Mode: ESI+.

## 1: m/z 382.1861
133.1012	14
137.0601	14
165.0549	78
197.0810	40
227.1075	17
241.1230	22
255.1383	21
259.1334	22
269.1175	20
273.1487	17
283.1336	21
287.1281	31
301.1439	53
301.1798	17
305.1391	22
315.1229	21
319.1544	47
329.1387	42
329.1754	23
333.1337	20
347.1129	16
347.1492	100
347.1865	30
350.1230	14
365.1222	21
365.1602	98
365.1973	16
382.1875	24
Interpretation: Ion C19H28NO7+, likely [M+NH4]+ of C19H24O7; structure open. Confidence 0.99. Retention time: 5.8 min.
Peak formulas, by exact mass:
133.1012 = C10H13+
137.0601 = C8H9O2+
165.0549 = C9H9O3+
197.0810 = C10H13O4+
241.1230 = C16H17O2+
255.1383 = C17H19O2+
259.1334 = C16H19O3+
269.1175 = C17H17O3+
273.1487 = C17H21O3+
283.1336 = C18H19O3+ (loss of CH9NO4)
287.1281 = C17H19O4+ (loss of C2H9NO3)
301.1439 = C18H21O4+ (loss of CH7NO3)
305.1391 = C17H21O5+ (loss of C2H7NO2)
315.1229 = C18H19O5+ (loss of CH9NO2)
319.1544 = C18H23O5+ (loss of CH5NO2)
329.1387 = C19H21O5+ (loss of 2 H2O + NH3)
333.1337 = C18H21O6+ (loss of CH7NO)
347.1492 = C19H23O6+ (loss of H2O + NH3)
365.1602 = C19H25O7+ (loss of NH3)
382.1875 = C19H28NO7+ (precursor)

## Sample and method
Source given for the study: Ocean Environmental Samples
Instrument: Q Exactive
Study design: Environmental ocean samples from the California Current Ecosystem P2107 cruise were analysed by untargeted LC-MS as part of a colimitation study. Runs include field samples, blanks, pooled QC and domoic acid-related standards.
Run details: method: Q Exactive
Project: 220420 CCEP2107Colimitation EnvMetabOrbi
Keywords: Ocean
